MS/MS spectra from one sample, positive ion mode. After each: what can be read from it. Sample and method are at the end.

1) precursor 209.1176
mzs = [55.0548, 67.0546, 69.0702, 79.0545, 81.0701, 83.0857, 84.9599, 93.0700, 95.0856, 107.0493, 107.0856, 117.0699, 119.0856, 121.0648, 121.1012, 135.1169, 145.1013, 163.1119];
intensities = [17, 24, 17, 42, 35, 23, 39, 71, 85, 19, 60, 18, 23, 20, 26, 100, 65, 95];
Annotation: Composition C12H17O3+; not identified further. Confidence 1.00. Retention 2.7 min.
Peak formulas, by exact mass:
  163.1119: C11H15O+ (loss of CH2O2)
  145.1013: C11H13+ (loss of CH2O2 + H2O)
  135.1169: C10H15+ (loss of C2H2O3)
  121.1012: C9H13+ (loss of C3H4O3)
  121.0648: C8H9O+ (loss of C4H8O2)
  119.0856: C9H11+ (loss of C3H6O3)
  117.0699: C9H9+ (loss of C3H8O3)
  107.0856: C8H11+
  107.0493: C7H7O+
  95.0856: C7H11+
  93.0700: C7H9+
  83.0857: C6H11+
  81.0701: C6H9+
  79.0545: C6H7+
  69.0702: C5H9+
  67.0546: C5H7+
  55.0548: C4H7+

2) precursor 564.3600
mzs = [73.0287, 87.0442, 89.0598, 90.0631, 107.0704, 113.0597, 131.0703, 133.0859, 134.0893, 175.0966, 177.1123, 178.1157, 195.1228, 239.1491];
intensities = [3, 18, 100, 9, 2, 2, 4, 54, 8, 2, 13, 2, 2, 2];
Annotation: Tentative: dodecaethylene glycol (C24H50O13, [M+NH4]+), OCCOCCOCCOCCOCCOCCOCCOCCOCCOCCOCCOCCO, or a close isomer. Belongs to Organic oxygen compounds / Organooxygen compounds. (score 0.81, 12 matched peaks). Retention 2.5 min.
Peak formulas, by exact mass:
  177.1123: C8H17O4+
  175.0966: C8H15O4+
  131.0703: C6H11O3+
  89.0598: C4H9O2+
  87.0442: C4H7O2+

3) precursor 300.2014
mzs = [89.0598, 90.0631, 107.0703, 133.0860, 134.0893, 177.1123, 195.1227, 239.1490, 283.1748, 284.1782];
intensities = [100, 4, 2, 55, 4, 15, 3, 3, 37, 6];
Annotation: Best structure, with high confidence: Hexaethylene glycol, OCCOCCOCCOCCOCCOCCO (C12H26O7, [M+NH4]+). Likely class: Organooxygen compounds. Confidence 0.94. Retention 2.4 min.
Peak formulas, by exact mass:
  283.1748: C12H27O7+ (loss of NH3)
  89.0598: C4H9O2+
Ranked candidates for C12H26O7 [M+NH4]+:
  Hexaethylene glycol, OCCOCCOCCOCCOCCOCCO (0.94)
  something else (0.06)

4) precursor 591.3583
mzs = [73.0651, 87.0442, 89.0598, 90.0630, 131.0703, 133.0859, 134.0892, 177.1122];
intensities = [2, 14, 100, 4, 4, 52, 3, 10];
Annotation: Level 2: HO-PEG13-OH | C26H54O14 | [M+H]+ | OCCOCCOCCOCCOCCOCCOCCOCCOCCOCCOCCOCCOCCO. Retention 2.1 min.
Peak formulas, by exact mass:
  177.1122: C8H17O4+
  131.0703: C6H11O3+
  89.0598: C4H9O2+
  87.0442: C4H7O2+

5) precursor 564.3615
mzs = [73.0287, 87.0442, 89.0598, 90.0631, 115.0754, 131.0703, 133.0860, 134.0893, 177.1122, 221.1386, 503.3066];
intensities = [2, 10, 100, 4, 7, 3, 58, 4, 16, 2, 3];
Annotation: [M+NH4]+ of C24H50O13. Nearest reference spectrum dodecaethylene glycol, OCCOCCOCCOCCOCCOCCOCCOCCOCCOCCOCCOCCO; the fit is partial, so an isomer is as likely. Belongs to Organic oxygen compounds / Organooxygen compounds. Retention 2.0 min.
Peak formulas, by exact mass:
  503.3066: C22H47O12+ (loss of C2H7NO)
  221.1386: C10H21O5+
  177.1122: C8H17O4+
  131.0703: C6H11O3+
  89.0598: C4H9O2+
  87.0442: C4H7O2+

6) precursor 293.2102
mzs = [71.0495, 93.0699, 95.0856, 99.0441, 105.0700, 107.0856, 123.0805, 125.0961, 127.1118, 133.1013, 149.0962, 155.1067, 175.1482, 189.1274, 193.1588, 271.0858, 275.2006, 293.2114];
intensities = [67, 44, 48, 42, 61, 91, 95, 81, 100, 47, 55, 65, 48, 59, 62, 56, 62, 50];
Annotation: Composition C18H29O3+; not identified further. Confidence 1.00. Retention 2.7 min.
Peak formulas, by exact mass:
  293.2114: C18H29O3+ precursor
  275.2006: C18H27O2+ (loss of H2O)
  193.1588: C13H21O+
  189.1274: C13H17O+
  175.1482: C13H19+
  155.1067: C9H15O2+
  149.0962: C10H13O+
  127.1118: C8H15O+
  125.0961: C8H13O+
  123.0805: C8H11O+
  107.0856: C8H11+
  105.0700: C8H9+
  99.0441: C5H7O2+
  95.0856: C7H11+
  93.0699: C7H9+
  71.0495: C4H7O+

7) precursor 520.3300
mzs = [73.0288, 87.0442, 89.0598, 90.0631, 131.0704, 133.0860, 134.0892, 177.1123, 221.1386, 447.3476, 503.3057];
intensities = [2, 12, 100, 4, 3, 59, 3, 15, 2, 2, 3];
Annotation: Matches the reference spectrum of undecaethylene glycol. Formula C22H46O12, ion [M+NH4]+, structure OCCOCCOCCOCCOCCOCCOCCOCCOCCOCCOCCO. Stereochemistry is not determined. Retention 2.6 min.
Peak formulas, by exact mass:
  503.3057: C22H47O12+ (loss of NH3)
  221.1386: C10H21O5+
  177.1123: C8H17O4+
  131.0704: C6H11O3+
  89.0598: C4H9O2+
  87.0442: C4H7O2+

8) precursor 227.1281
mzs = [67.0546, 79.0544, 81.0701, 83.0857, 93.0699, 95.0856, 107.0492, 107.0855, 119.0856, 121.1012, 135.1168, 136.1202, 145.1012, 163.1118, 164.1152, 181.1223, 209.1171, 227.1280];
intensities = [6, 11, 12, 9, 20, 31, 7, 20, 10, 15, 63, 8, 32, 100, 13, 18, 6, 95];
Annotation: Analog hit: Dodecanedioic acid | O=C(O)CCCCCCCCCCC(=O)O | [M+H]+ | delta -4.0313 | -H4. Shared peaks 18, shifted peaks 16. Ion C12H19O4+, neutral C12H18O4. Treat the relationship as a lead only. Retention 2.7 min.
Peak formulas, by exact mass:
  227.1280: C12H19O4+ precursor
  209.1171: C12H17O3+ (loss of H2O)
  181.1223: C11H17O2+ (loss of CH2O2)
  163.1118: C11H15O+ (loss of CH2O2 + H2O)
  145.1012: C11H13+ (loss of CH6O4)
  135.1168: C10H15+ (loss of C2H4O4)
  121.1012: C9H13+
  119.0856: C9H11+
  107.0855: C8H11+
  107.0492: C7H7O+
  95.0856: C7H11+
  93.0699: C7H9+
  83.0857: C6H11+
  81.0701: C6H9+
  79.0544: C6H7+
  67.0546: C5H7+

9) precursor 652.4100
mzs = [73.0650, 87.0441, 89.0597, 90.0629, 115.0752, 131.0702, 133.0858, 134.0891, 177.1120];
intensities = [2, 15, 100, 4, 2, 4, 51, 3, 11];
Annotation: Formula C28H58O15, ion [M+NH4]+. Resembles HO-PEG14-OH (O(CCO)CCOCCOCCOCCOCCOCCOCCOCCOCCOCCOCCOCCOCCO) but not peak for peak; possibly an isomer. Retention 2.1 min.
Peak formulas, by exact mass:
  177.1120: C8H17O4+
  131.0702: C6H11O3+
  89.0597: C4H9O2+
  87.0441: C4H7O2+
  73.0650: C4H9O+

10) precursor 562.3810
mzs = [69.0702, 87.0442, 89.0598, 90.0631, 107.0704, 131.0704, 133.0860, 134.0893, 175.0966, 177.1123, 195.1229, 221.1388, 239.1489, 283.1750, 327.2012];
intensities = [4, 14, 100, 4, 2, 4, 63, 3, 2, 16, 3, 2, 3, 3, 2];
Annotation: Ion C25H56NO12+, likely [M+NH4]+ of C25H52O12; structure open. Likely class: Organooxygen compounds. Confidence 0.96. Retention 2.5 min.
Peak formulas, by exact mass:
  177.1123: C8H17O4+
  131.0704: C6H11O3+
  89.0598: C4H9O2+
  87.0442: C4H7O2+
Ranked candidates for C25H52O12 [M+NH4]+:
  CC(C)OCCOCCOCCOCCOCCOCCOCCOCCOCCOCCOCCO (0.06)
  CCOCCOCCOCCOCCOCCOCCOCCOCCOCCOCCOCCOC (0.05)
  CC(COCCOCCOCCOCCOCCO)OCC(C)OCC(C)OCCOCCOCCO (in silico) (0.04)
  something else (0.85)

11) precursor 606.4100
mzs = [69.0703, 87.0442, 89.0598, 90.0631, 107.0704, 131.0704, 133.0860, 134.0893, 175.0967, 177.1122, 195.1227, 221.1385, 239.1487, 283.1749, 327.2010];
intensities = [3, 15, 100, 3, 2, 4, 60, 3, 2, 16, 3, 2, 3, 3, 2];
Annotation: Ion C27H60NO13+, likely [M+NH4]+ of C27H56O13; structure open. Likely class: Organooxygen compounds. Confidence 0.97. Retention 2.5 min.
Peak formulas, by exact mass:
  177.1122: C8H17O4+
  131.0704: C6H11O3+
  89.0598: C4H9O2+
  87.0442: C4H7O2+

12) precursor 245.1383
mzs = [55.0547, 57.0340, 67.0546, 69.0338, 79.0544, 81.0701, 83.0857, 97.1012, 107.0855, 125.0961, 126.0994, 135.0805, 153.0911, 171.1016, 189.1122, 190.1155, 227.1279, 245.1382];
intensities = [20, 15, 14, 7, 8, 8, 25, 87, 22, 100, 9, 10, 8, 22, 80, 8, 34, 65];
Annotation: Composition C12H21O5+; not identified further. Confidence 1.00. Retention 2.2 min.
Peak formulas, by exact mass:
  245.1382: C12H21O5+ precursor
  227.1279: C12H19O4+ (loss of H2O)
  189.1122: C9H17O4+ (loss of C3H4O)
  171.1016: C9H15O3+ (loss of C3H6O2)
  153.0911: C9H13O2+ (loss of C3H8O3)
  135.0805: C9H11O+
  125.0961: C8H13O+
  107.0855: C8H11+
  97.1012: C7H13+
  83.0857: C6H11+
  81.0701: C6H9+
  79.0544: C6H7+
  69.0338: C4H5O+
  67.0546: C5H7+
  57.0340: C3H5O+
  55.0547: C4H7+

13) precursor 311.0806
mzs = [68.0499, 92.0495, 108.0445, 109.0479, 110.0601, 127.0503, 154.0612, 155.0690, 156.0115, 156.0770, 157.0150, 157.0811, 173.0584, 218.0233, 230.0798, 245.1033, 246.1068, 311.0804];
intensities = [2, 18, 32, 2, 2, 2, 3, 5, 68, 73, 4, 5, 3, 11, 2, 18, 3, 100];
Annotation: Neutral formula C12H14N4O4S ([M+H]+); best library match Sulfadimethoxine, SMILES O=S(=O)(Nc1cc(OC)nc(OC)n1)c1ccc(N)cc1. Ambiguous: Sulfadoxine (COc1ncnc(NS(=O)(=O)c2ccc(N)cc2)c1OC) fits too. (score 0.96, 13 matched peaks). Retention 2.6 min.
Peak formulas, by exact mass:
  311.0804: C12H15N4O4S+ precursor
  245.1033: C12H13N4O2+ (loss of H2O2S)
  218.0233: C6H8N3O4S+ (loss of C6H7N)
  156.0770: C6H10N3O2+
  156.0115: C6H6NO2S+
  154.0612: C6H8N3O2+
  127.0503: C5H7N2O2+
  110.0601: C6H8NO+
  108.0445: C6H6NO+
  92.0495: C6H6N+

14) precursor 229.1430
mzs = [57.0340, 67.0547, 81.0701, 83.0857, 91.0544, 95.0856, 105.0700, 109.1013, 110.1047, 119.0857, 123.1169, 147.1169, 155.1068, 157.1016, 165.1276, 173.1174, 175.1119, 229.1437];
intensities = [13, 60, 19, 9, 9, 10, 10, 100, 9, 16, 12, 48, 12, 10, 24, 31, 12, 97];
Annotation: Composition C12H21O4+; not identified further. Confidence 1.00. Retention 2.8 min.
Peak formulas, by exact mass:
  229.1437: C12H21O4+ precursor
  175.1119: C12H15O+ (loss of 3 H2O)
  173.1174: C9H17O3+ (loss of C3H4O)
  165.1276: C11H17O+ (loss of CH2O2 + H2O)
  157.1016: C12H13+ (loss of H8O4)
  155.1068: C9H15O2+ (loss of C3H6O2)
  147.1169: C11H15+ (loss of CH6O4)
  123.1169: C9H15+
  119.0857: C9H11+
  109.1013: C8H13+
  105.0700: C8H9+
  95.0856: C7H11+
  91.0544: C7H7+
  83.0857: C6H11+
  81.0701: C6H9+
  67.0547: C5H7+
  57.0340: C3H5O+

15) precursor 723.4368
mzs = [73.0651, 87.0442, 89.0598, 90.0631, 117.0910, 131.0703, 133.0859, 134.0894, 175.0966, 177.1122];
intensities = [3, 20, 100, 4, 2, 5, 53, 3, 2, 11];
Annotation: Best structure, with high confidence: HO-PEG16-OH, OCCOCCOCCOCCOCCOCCOCCOCCOCCOCCOCCOCCOCCOCCOCCOCCO (C32H66O17, [M+H]+). Likely class: Organooxygen compounds. Confidence 0.95. Retention 2.2 min.
Peak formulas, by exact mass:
  177.1122: C8H17O4+
  131.0703: C6H11O3+
  89.0598: C4H9O2+
  87.0442: C4H7O2+
Ranked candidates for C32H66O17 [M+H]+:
  HO-PEG16-OH, OCCOCCOCCOCCOCCOCCOCCOCCOCCOCCOCCOCCOCCOCCOCCOCCO (0.95)
  something else (0.05)

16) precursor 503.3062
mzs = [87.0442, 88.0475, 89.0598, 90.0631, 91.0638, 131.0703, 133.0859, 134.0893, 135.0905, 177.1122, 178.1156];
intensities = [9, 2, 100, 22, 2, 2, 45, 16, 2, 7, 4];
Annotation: [M+H]+, C22H46O12, OCCOCCOCCOCCOCCOCCOCCOCCOCCOCCOCCO, undecaethylene glycol [level 2] No standard was run, so an isomer is possible. (Organic oxygen compounds > Organooxygen compounds). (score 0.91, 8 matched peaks). Retention 2.0 min.
Peak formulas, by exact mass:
  177.1122: C8H17O4+
  131.0703: C6H11O3+
  89.0598: C4H9O2+
  87.0442: C4H7O2+

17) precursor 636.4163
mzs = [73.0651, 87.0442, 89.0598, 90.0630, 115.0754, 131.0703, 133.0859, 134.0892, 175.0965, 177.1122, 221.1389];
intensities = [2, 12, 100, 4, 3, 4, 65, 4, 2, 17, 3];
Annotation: Ion C28H62NO14+, likely [M+NH4]+ of C28H58O14; structure open. Likely class: Organooxygen compounds. Confidence 0.94. Retention 2.1 min.
Peak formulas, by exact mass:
  177.1122: C8H17O4+
  131.0703: C6H11O3+
  89.0598: C4H9O2+
  87.0442: C4H7O2+
Ranked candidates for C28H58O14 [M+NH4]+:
  CCOCCOCCOCCOCCOCCOCCOCCOCCOCCOCCOCCOCCOCCO (0.19)
  OCCOCCOCCOCCOCCOCCOCCCCOCCOCCOCCOCCOCCOCCO (in silico) (0.13)
  something else (0.68)

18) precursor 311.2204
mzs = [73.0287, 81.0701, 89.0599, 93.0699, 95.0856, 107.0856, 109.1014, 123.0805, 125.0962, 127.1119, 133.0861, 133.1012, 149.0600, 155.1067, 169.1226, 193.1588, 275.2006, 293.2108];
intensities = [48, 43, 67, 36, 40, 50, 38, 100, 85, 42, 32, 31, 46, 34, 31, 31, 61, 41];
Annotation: Ion C18H31O4+, likely [M+H]+ of C18H30O4; structure open. Confidence 0.91. Retention 2.8 min.
Peak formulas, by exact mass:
  293.2108: C18H29O3+ (loss of H2O)
  275.2006: C18H27O2+ (loss of 2 H2O)
  193.1588: C13H21O+
  169.1226: C10H17O2+
  155.1067: C9H15O2+
  149.0600: C9H9O2+
  127.1119: C8H15O+
  125.0962: C8H13O+
  123.0805: C8H11O+
  109.1014: C8H13+
  107.0856: C8H11+
  95.0856: C7H11+
  93.0699: C7H9+
  81.0701: C6H9+
  73.0287: C3H5O2+

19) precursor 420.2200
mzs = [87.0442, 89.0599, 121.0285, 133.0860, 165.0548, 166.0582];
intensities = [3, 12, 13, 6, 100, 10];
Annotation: Not annotated. Retention 2.4 min.

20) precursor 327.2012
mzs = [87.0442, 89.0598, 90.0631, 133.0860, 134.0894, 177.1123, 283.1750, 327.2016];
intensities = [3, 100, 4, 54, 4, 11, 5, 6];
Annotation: Composition C14H31O8+; not identified further. Likely class: Organooxygen compounds. Possibly formed in the source. Confidence 1.00. Retention 2.6 min.
Peak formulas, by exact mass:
  327.2016: C14H31O8+ precursor
  283.1750: C12H27O7+ (loss of C2H4O)
  177.1123: C8H17O4+
  89.0598: C4H9O2+

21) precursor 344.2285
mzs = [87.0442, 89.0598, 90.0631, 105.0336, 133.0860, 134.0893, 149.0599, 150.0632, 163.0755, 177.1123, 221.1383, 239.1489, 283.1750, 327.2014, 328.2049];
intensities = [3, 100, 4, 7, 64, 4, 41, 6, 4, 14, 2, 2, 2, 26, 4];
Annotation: Best structure, with high confidence: heptaethylene glycol, OCCOCCOCCOCCOCCOCCOCCO (C14H30O8, [M+NH4]+). Confidence 0.94. Retention 2.7 min.
Peak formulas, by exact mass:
  327.2014: C14H31O8+ (loss of NH3)
  177.1123: C8H17O4+
  149.0599: C9H9O2+
  105.0336: C7H5O+
  89.0598: C4H9O2+
Ranked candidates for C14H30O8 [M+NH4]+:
  heptaethylene glycol, OCCOCCOCCOCCOCCOCCOCCO (0.94)
  something else (0.06)

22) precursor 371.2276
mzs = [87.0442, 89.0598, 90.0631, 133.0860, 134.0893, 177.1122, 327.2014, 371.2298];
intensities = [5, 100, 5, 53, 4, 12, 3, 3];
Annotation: Best structure, with high confidence: Octaethylene glycol, OCCOCCOCCOCCOCCOCCOCCOCCO (C16H34O9, [M+H]+). Confidence 0.92. Retention 2.5 min.
Peak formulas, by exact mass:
  371.2298: C16H35O9+ precursor
  177.1122: C8H17O4+
  89.0598: C4H9O2+
  87.0442: C4H7O2+
Ranked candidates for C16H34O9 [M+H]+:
  Octaethylene glycol, OCCOCCOCCOCCOCCOCCOCCOCCO (0.92)
  something else (0.08)

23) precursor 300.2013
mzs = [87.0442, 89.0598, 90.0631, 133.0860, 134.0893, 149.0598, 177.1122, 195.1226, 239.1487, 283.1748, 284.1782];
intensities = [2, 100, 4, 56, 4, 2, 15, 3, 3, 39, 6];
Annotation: Best structure, with high confidence: Hexaethylene glycol, OCCOCCOCCOCCOCCOCCO (C12H26O7, [M+NH4]+). Likely class: Organooxygen compounds. Confidence 0.94. Retention 2.8 min.
Peak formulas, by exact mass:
  283.1748: C12H27O7+ (loss of NH3)
  89.0598: C4H9O2+
Ranked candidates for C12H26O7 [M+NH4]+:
  Hexaethylene glycol, OCCOCCOCCOCCOCCOCCO (0.94)
  something else (0.06)

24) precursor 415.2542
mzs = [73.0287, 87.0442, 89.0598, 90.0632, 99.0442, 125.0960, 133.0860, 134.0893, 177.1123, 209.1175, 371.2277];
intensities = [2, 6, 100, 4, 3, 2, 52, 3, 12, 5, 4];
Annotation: C18H38O10, [M+H]+: Nonaethylene glycol or an isomer (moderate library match). C(COCCOCCOCCOCCOCCO)OCCOCCOCCO. (Organic oxygen compounds > Organooxygen compounds). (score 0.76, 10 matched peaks). Retention 2.6 min.
Peak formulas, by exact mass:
  371.2277: C16H35O9+ (loss of C2H4O)
  177.1123: C8H17O4+
  89.0598: C4H9O2+
  87.0442: C4H7O2+

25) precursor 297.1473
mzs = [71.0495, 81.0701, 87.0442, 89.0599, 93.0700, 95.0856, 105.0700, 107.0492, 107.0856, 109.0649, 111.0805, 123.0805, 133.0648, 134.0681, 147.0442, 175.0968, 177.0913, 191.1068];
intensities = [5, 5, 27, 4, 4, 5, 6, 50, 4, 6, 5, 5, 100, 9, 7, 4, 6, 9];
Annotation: Composition C19H21O3+; not identified further. Confidence 1.00. Retention 2.7 min.
Peak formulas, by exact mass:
  191.1068: C12H15O2+
  177.0913: C11H13O2+
  147.0442: C9H7O2+
  133.0648: C9H9O+
  123.0805: C8H11O+
  111.0805: C7H11O+
  109.0649: C7H9O+
  107.0856: C8H11+
  107.0492: C7H7O+
  105.0700: C8H9+
  95.0856: C7H11+
  87.0442: C4H7O2+
  81.0701: C6H9+
  71.0495: C4H7O+

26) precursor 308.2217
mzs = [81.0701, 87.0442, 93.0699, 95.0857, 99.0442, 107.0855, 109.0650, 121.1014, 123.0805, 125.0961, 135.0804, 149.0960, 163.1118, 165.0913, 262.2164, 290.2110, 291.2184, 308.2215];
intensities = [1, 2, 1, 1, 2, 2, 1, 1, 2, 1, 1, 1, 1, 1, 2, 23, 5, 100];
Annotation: Composition C18H30NO3+; not identified further. Confidence 1.00. Retention 2.7 min.
Peak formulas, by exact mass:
  308.2215: C18H30NO3+ precursor
  291.2184: C18H29NO2+•
  290.2110: C18H28NO2+ (loss of H2O)
  262.2164: C17H28NO+ (loss of CH2O2)
  165.0913: C10H13O2+
  163.1118: C11H15O+
  149.0960: C10H13O+
  135.0804: C9H11O+
  125.0961: C8H13O+
  123.0805: C8H11O+
  121.1014: C9H13+
  109.0650: C7H9O+
  107.0855: C8H11+
  99.0442: C5H7O2+
  95.0857: C7H11+
  93.0699: C7H9+
  87.0442: C4H7O2+
  81.0701: C6H9+

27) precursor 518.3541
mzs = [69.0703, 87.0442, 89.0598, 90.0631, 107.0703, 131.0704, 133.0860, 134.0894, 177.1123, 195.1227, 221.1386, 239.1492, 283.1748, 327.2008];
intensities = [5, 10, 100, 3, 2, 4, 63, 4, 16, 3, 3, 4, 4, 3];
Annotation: Ion C23H52NO11+, likely [M+NH4]+ of C23H48O11; structure open. Likely class: Organooxygen compounds. Confidence 0.94. Retention 2.4 min.
Peak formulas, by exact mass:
  283.1748: C12H27O7+
  239.1492: C10H23O6+
  177.1123: C8H17O4+
  89.0598: C4H9O2+
  87.0442: C4H7O2+
  69.0703: C5H9+

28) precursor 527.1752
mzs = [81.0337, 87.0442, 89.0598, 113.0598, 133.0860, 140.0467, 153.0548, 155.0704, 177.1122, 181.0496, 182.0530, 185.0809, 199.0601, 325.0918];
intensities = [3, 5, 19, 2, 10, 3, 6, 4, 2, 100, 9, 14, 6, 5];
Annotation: Ion C24H31O13+, likely [M+H]+ of C24H30O13; structure open. Likely class: Tannins. Confidence 0.99. Retention 2.4 min.
Peak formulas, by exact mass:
  325.0918: C15H17O8+
  199.0601: C9H11O5+
  185.0809: C9H13O4+
  181.0496: C9H9O4+
  155.0704: C8H11O3+
  153.0548: C8H9O3+
  89.0598: C4H9O2+
  87.0442: C4H7O2+
Ranked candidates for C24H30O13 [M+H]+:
  COc1cc(C(=O)OCC2OC(Oc3cc(OC)c(OC)c(OC)c3)C(O)C(O)C2O)cc(OC)c1O (0.10)
  COc1cc(OC)c(OC2OC(COC(=O)c3cc(OC)c(O)c(OC)c3)C(O)C(O)C2O)c(OC)c1 (in silico) (0.04)
  something else (0.86)

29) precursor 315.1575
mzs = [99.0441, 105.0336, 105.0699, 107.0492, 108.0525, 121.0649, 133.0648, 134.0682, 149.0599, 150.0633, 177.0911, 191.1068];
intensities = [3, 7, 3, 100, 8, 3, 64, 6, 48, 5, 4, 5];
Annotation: Formula C19H22O4, ion [M+H]+. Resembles Platyphyllonol (O=C(CCc1ccc(O)cc1)CC(O)CCc1ccc(O)cc1) but not peak for peak; possibly an isomer. The spectrum does not separate it from 1-(3,4-dihydroxyphenyl)-7-(4-hydroxyphenyl)heptan-3-one (O=C(CCCCc1ccc(O)cc1)CCc1ccc(O)c(O)c1). Compound class: Phenylpropanoids and polyketides > Diarylheptanoids. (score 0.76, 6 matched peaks). Retention 2.7 min.
Peak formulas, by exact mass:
  133.0648: C9H9O+
  121.0649: C8H9O+
  107.0492: C7H7O+
  105.0699: C8H9+

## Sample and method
Organism: Homo sapiens
Mass spectrometer: Q Exactive
Sample: method: C18 reverse phase, positive ESI, Q Exactive; material: feces; time: day 7; extract: ethanol-water (9:1)
MassIVE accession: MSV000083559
